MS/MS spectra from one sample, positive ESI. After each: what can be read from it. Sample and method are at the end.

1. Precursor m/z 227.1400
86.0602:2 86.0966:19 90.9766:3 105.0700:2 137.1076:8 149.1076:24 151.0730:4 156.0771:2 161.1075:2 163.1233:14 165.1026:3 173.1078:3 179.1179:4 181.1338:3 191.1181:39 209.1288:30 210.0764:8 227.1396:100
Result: C11H19N2O3+; most likely C11H18N2O3 as [M+H]+. No structure assigned. Confidence 0.97. tR 93 s.
Peak formulas, by exact mass: m/z 86.0602 C4H8NO+; m/z 86.0966 C5H12N+; m/z 105.0700 C8H9+; m/z 137.1076 C8H13N2+; m/z 149.1076 C9H13N2+; m/z 161.1075 C10H13N2+; m/z 163.1233 C10H15N2+; m/z 165.1026 C9H13N2O+; m/z 173.1078 C11H13N2+; m/z 179.1179 C10H15N2O+; m/z 181.1338 C10H17N2O+; m/z 191.1181 C11H15N2O+; m/z 209.1288 C11H17N2O2+; m/z 227.1396 precursor
Ranked candidates for C11H18N2O3 [M+H]+: Cc1nc(C)c(CC(O)C(O)CO)nc1C (in silico): 12%; something else: 88%

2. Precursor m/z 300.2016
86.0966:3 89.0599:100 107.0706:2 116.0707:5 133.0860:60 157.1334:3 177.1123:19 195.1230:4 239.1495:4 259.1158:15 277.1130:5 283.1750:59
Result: C12H26O7, seen as [M+NH4]+; assigned to Hexaethylene glycol, OCCOCCOCCOCCOCCOCCO. Confidence 0.93. tR 95 s.
Peak formulas, by exact mass: m/z 89.0599 C4H9O2+ (*CCOCCO); m/z 133.0860 C6H13O3+ (*CCOCCOCCO); m/z 195.1230 C8H19O5+ (*OCCOCCOCCOCCO); m/z 239.1495 C10H23O6+ (*OCCOCCOCCOCCOCCO); m/z 283.1750 C12H27O7+
Ranked candidates for C12H26O7 [M+NH4]+: Hexaethylene glycol, OCCOCCOCCOCCOCCOCCO: 93%; something else: 7%

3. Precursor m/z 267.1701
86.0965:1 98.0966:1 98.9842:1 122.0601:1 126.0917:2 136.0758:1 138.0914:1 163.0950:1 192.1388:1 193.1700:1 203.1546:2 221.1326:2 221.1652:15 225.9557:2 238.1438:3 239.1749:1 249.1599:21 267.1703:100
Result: C14H23N2O3+; most likely C14H22N2O3 as [M+H]+. No structure assigned. Confidence 0.86. tR 96 s.
Peak formulas, by exact mass: m/z 98.0966 C6H12N+; m/z 122.0601 C7H8NO+; m/z 126.0917 C7H12NO+; m/z 136.0758 C8H10NO+; m/z 138.0914 C8H12NO+; m/z 192.1388 C12H18NO+; m/z 203.1546 C13H19N2+; m/z 221.1652 C13H21N2O+; m/z 238.1438 C13H20NO3+; m/z 239.1749 C13H23N2O2+; m/z 249.1599 C14H21N2O2+; m/z 267.1703 precursor

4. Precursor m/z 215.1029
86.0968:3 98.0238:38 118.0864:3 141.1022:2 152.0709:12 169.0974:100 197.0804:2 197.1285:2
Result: C9H15N2O4+; most likely C9H14N2O4 as [M+H]+. No structure assigned. Likely class: Carboxylic acids and derivatives. Confidence 0.99. tR 96 s.
Peak formulas, by exact mass: m/z 98.0238 C4H4NO2+; m/z 152.0709 C8H10NO2+; m/z 169.0974 C8H13N2O2+
Ranked candidates for C9H14N2O4 [M+H]+: CC(C)C(NC(=O)C=CC(N)=O)C(=O)O (in silico): 21%; something else: 79%

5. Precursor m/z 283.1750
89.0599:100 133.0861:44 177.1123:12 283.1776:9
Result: C12H26O7, seen as [M+H]+; assigned to Hexaethylene glycol, OCCOCCOCCOCCOCCOCCO. Likely class: Organooxygen compounds. Confidence 0.93. tR 98 s.
Peak formulas, by exact mass: m/z 89.0599 C4H9O2+ (*CCOCCO); m/z 133.0861 C6H13O3+ (*CCOCCOCCO); m/z 177.1123 C8H17O4+ (*CCOCCOCCOCCO); m/z 283.1776 precursor
Ranked candidates for C12H26O7 [M+H]+: Hexaethylene glycol, OCCOCCOCCOCCOCCOCCO: 93%; something else: 7%

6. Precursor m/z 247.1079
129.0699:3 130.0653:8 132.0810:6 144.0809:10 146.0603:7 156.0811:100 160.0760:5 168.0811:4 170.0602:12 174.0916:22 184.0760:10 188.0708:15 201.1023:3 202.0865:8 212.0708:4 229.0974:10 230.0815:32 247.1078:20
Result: C13H15N2O3+; most likely C13H14N2O3 as [M+H]+. No structure assigned. Confidence 0.95. tR 98 s.
Peak formulas, by exact mass: m/z 130.0653 C9H8N+; m/z 132.0810 C9H10N+; m/z 144.0809 C10H10N+; m/z 146.0603 C9H8NO+; m/z 156.0811 C11H10N+; m/z 160.0760 C10H10NO+; m/z 168.0811 C12H10N+; m/z 170.0602 C11H8NO+; m/z 174.0916 C11H12NO+; m/z 184.0760 C12H10NO+; m/z 188.0708 C11H10NO2+; m/z 202.0865 C12H12NO2+; m/z 212.0708 C13H10NO2+; m/z 229.0974 C13H13N2O2+; m/z 230.0815 C13H12NO3+; m/z 247.1078 precursor
Ranked candidates for C13H14N2O3 [M+H]+: O=C(O)C1Cc2c([nH]c3ccccc23)C(CO)N1: 43%; 2-amino-5-(1H-indol-3-yl)-4-oxopentanoic acid, NC(CC(=O)Cc1c[nH]c2ccccc12)C(=O)O: 4%; something else: 53%

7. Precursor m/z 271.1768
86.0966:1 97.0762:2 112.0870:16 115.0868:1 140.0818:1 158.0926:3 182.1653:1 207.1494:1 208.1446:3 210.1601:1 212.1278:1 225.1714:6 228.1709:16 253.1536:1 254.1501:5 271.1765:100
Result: C12H23N4O3+; most likely C12H22N4O3 as [M+H]+. No structure assigned. Likely class: Carboxylic acids and derivatives. Confidence 0.86. tR 99 s.
Peak formulas, by exact mass: m/z 86.0966 C5H12N+; m/z 97.0762 C5H9N2+; m/z 112.0870 C5H10N3+; m/z 115.0868 C5H11N2O+; m/z 140.0818 C6H10N3O+; m/z 158.0926 C6H12N3O2+; m/z 182.1653 C10H20N3+; m/z 208.1446 C11H18N3O+; m/z 212.1278 C11H18NO3+; m/z 225.1714 C11H21N4O+; m/z 228.1709 C11H22N3O2+; m/z 254.1501 C12H20N3O3+; m/z 271.1765 precursor

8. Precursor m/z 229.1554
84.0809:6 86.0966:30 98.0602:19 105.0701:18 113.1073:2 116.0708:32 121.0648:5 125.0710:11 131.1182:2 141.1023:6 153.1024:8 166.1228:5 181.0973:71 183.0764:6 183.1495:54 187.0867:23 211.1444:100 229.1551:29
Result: C11H21N2O3+; most likely C11H20N2O3 as [M+H]+. No structure assigned. Confidence 0.93. tR 100 s.
Peak formulas, by exact mass: m/z 84.0809 C5H10N+; m/z 86.0966 C5H12N+; m/z 98.0602 C5H8NO+; m/z 105.0701 C8H9+; m/z 116.0708 C5H10NO2+; m/z 121.0648 C8H9O+; m/z 125.0710 C6H9N2O+; m/z 141.1023 C7H13N2O+; m/z 153.1024 C8H13N2O+; m/z 166.1228 C10H16NO+; m/z 181.0973 C9H13N2O2+; m/z 183.1495 C10H19N2O+; m/z 211.1444 C11H19N2O2+; m/z 229.1551 precursor
Ranked candidates for C11H20N2O3 [M+H]+: CC(C)CC1NC(=O)C(CCCO)NC1=O (in silico): 9%; 5S-hydroxynorvaline-S-Ile, CCC(C)C1NC(=O)C(CCCO)NC1=O: 4%; something else: 87%

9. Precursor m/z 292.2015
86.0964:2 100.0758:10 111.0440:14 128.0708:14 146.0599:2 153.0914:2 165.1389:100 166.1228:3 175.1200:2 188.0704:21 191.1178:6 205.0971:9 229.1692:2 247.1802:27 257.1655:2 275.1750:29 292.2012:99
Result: Ion formula probably C16H26N3O2+. Confidence 0.72. tR 100 s.
Peak formulas, by exact mass: m/z 100.0758 C5H10NO+; m/z 111.0440 C6H7O2+; m/z 128.0708 C6H10NO2+; m/z 165.1389 C10H17N2+; m/z 191.1178 C11H15N2O+; m/z 205.0971 C11H13N2O2+; m/z 247.1802 C15H23N2O+; m/z 275.1750 C16H23N2O2+; m/z 292.2012 precursor

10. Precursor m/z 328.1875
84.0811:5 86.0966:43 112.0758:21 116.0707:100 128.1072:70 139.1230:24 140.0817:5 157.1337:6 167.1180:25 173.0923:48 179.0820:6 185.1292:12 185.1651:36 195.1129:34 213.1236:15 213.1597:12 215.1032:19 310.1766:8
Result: C15H26N3O5+; most likely C15H25N3O5 as [M+H]+. No structure assigned. Confidence 0.96. tR 101 s.
Peak formulas, by exact mass: m/z 84.0811 C5H10N+; m/z 86.0966 C5H12N+; m/z 112.0758 C6H10NO+; m/z 116.0707 C5H10NO2+; m/z 128.1072 C7H14NO+; m/z 139.1230 C8H15N2+; m/z 140.0817 C6H10N3O+; m/z 157.1337 C8H17N2O+; m/z 167.1180 C9H15N2O+; m/z 173.0923 C7H13N2O3+; m/z 179.0820 C9H11N2O2+; m/z 185.1292 C9H17N2O2+; m/z 185.1651 C10H21N2O+; m/z 195.1129 C10H15N2O2+; m/z 213.1236 C10H17N2O3+; m/z 213.1597 C11H21N2O2+; m/z 215.1032 C9H15N2O4+; m/z 310.1766 C15H24N3O4+

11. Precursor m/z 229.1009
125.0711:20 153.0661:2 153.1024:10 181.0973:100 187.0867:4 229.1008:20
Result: Composition C10H17N2O2S+; not identified further. Confidence 1.00. tR 102 s.
Peak formulas, by exact mass: m/z 125.0711 C6H9N2O+; m/z 153.1024 C8H13N2O+; m/z 181.0973 C9H13N2O2+; m/z 229.1008 precursor

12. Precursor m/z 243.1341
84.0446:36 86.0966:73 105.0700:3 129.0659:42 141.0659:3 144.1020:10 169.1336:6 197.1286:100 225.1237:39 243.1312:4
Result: C11H19N2O4+; most likely C11H18N2O4 as [M+H]+. No structure assigned. Likely class: Carboxylic acids and derivatives. Confidence 0.84. tR 103 s.
Peak formulas, by exact mass: m/z 84.0446 C4H6NO+; m/z 86.0966 C5H12N+; m/z 129.0659 C5H9N2O2+; m/z 144.1020 C7H14NO2+; m/z 169.1336 C9H17N2O+; m/z 197.1286 C10H17N2O2+; m/z 225.1237 C11H17N2O3+
Ranked candidates for C11H18N2O4 [M+H]+: 3-(5-butan-2-yl-3,6-dioxopiperazin-2-yl)propanoic acid, CCC(C)C1NC(=O)C(CCC(=O)O)NC1=O: 7%; PyroglutamylIsoleucine, CCC(C)C(NC(=O)C1CCC(=O)N1)C(=O)O: 6%; Pyroglutamylleucine, CC(C)CC(NC(=O)C1CCC(=O)N1)C(=O)O: 5%; something else: 82%

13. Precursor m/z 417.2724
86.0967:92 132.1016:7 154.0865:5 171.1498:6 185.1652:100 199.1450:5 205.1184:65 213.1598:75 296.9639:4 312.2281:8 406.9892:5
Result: C19H37N4O6+; most likely C19H36N4O6 as [M+H]+. No structure assigned. Confidence 0.99. tR 106 s.
Peak formulas, by exact mass: m/z 86.0967 C5H12N+; m/z 132.1016 C6H14NO2+; m/z 154.0865 C8H12NO2+; m/z 171.1498 C9H19N2O+; m/z 185.1652 C10H21N2O+; m/z 199.1450 C10H19N2O2+; m/z 205.1184 C8H17N2O4+; m/z 213.1598 C11H21N2O2+; m/z 312.2281 C16H30N3O3+

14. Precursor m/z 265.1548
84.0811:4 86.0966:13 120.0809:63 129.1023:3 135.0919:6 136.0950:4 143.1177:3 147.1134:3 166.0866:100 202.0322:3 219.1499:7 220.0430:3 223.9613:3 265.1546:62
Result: C14H21N2O3+; most likely C14H20N2O3 as [M+H]+. No structure assigned. Likely class: Carboxylic acids and derivatives. Confidence 0.97. tR 106 s.
Peak formulas, by exact mass: m/z 84.0811 C5H10N+; m/z 86.0966 C5H12N+; m/z 120.0809 C8H10N+; m/z 135.0919 C8H11N2+; m/z 166.0866 C9H12NO2+; m/z 219.1499 C13H19N2O+; m/z 265.1546 precursor
Ranked candidates for C14H20N2O3 [M+H]+: Valylphenylalanine, CC(C)C(N)C(=O)NC(Cc1ccccc1)C(=O)O: 30%; something else: 70%

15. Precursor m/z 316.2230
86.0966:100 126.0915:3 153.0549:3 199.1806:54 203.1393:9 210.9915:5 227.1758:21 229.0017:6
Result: C15H30N3O4+; most likely C15H29N3O4 as [M+H]+. No structure assigned. Confidence 0.99. tR 106 s.
Peak formulas, by exact mass: m/z 86.0966 C5H12N+; m/z 199.1806 C11H23N2O+; m/z 203.1393 C9H19N2O3+; m/z 227.1758 C12H23N2O2+
Ranked candidates for C15H29N3O4 [M+H]+: Ile-Ile-Ala, CCC(C)C(N)C(=O)NC(C(=O)NC(C)C(=O)O)C(C)CC: 9%; Leu-Leu-Ala, CC(C)CC(N)C(=O)NC(CC(C)C)C(=O)NC(C)C(=O)O: 6%; Ile-Leu-Ala, CCC(C)C(N)C(=O)NC(CC(C)C)C(=O)NC(C)C(=O)O: 6%; Leu-Ile-Ala, CCC(C)C(NC(=O)C(N)CC(C)C)C(=O)NC(C)C(=O)O: 5%; something else: 74%

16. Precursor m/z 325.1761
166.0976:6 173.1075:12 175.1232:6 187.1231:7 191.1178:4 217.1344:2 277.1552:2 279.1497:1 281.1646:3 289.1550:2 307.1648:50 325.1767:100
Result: C16H25N2O5+; most likely C16H24N2O5 as [M+H]+. No structure assigned. Confidence 0.75. tR 107 s.
Peak formulas, by exact mass: m/z 173.1075 C11H13N2+; m/z 175.1232 C11H15N2+; m/z 187.1231 C12H15N2+; m/z 191.1178 C11H15N2O+; m/z 217.1344 C13H17N2O+; m/z 277.1552 C15H21N2O3+; m/z 307.1648 C16H23N2O4+; m/z 325.1767 precursor

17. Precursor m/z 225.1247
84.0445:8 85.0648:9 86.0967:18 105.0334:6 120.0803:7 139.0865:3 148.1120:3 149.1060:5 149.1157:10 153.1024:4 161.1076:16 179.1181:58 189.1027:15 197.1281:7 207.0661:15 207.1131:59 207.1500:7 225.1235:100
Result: Composition C11H17N2O3+; not identified further. Confidence 0.99. tR 108 s.
Peak formulas, by exact mass: m/z 84.0445 C4H6NO+; m/z 85.0648 C5H9O+; m/z 86.0967 C5H12N+; m/z 105.0334 C7H5O+; m/z 120.0803 C8H10N+; m/z 139.0865 C7H11N2O+; m/z 148.1120 C10H14N+; m/z 153.1024 C8H13N2O+; m/z 161.1076 C10H13N2+; m/z 179.1181 C10H15N2O+; m/z 189.1027 C11H13N2O+; m/z 197.1281 C10H17N2O2+; m/z 207.1131 C11H15N2O2+; m/z 225.1235 precursor

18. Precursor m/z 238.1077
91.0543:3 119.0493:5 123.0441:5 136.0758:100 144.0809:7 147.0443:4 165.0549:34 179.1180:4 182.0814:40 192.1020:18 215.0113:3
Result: C12H15NO4, [M+H]+, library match (level 2). SMILES CCC(=O)NC(Cc1ccc(O)cc1)C(=O)O. tR 108 s.
Peak formulas, by exact mass: m/z 91.0543 C7H7+ benzyl/tropylium; m/z 119.0493 C8H7O+; m/z 123.0441 C7H7O2+; m/z 136.0758 C8H10NO+ tyrosine immonium; m/z 147.0443 C9H7O2+; m/z 165.0549 C9H9O3+ (*C(Cc1ccc(O)cc1)C(=O)O); m/z 182.0814 C9H12NO3+ (*NC(Cc1ccc(O)cc1)C(=O)O); m/z 192.1020 C11H14NO2+

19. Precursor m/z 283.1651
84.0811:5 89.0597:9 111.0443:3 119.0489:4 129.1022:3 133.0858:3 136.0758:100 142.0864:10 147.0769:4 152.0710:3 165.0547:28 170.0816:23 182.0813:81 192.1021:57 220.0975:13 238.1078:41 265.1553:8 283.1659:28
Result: Ion formula probably C14H23N2O4+. Confidence 0.72. tR 109 s.
Peak formulas, by exact mass: m/z 84.0811 C5H10N+; m/z 119.0489 C8H7O+; m/z 136.0758 C8H10NO+; m/z 142.0864 C7H12NO2+; m/z 147.0769 C5H11N2O3+; m/z 165.0547 C9H9O3+; m/z 170.0816 C8H12NO3+; m/z 182.0813 C9H12NO3+; m/z 192.1021 C11H14NO2+; m/z 220.0975 C12H14NO3+; m/z 238.1078 C12H16NO4+; m/z 265.1553 C14H21N2O3+; m/z 283.1659 precursor
Ranked candidates for C14H19NO4 [M+NH4]+: 3-(4-hydroxyphenyl)-2-(pentanoylamino)propanoic acid, CCCCC(=O)NC(Cc1ccc(O)cc1)C(=O)O (in silico): 14%; 3-(4-hydroxyphenyl)-2-(3-methylbutanoylamino)propanoic acid, CC(C)CC(=O)NC(Cc1ccc(O)cc1)C(=O)O: 9%; something else: 77%

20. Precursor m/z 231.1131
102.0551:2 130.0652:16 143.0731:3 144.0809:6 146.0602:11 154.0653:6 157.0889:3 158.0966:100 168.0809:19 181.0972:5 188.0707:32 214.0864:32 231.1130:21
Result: Level 2: Tetrahydroharman-3-carboxylic acid | C13H14N2O2 | [M+H]+ | CC1NC(C(=O)O)Cc2c1[nH]c1ccccc21. Belongs to Alkaloids and derivatives > Harmala alkaloids. tR 109 s.
Peak formulas, by exact mass: m/z 102.0551 C4H8NO2+; m/z 130.0652 C9H8N+ indolylmethyl (quinolinium); m/z 144.0809 C10H10N+; m/z 146.0602 C9H8NO+; m/z 154.0653 C11H8N+; m/z 158.0966 C11H12N+; m/z 168.0809 C12H10N+; m/z 188.0707 C11H10NO2+; m/z 214.0864 C13H12NO2+; m/z 231.1130 precursor

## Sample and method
Organism: Amycolatopsis
Mass spectrometer: Q-Exactive
Study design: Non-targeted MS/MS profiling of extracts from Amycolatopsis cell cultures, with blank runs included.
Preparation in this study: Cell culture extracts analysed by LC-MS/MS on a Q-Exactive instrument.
This injection: method: Q-Exactive LC-MS/MS; material: cell culture extract
Data set: Amycolatopsis Extracts
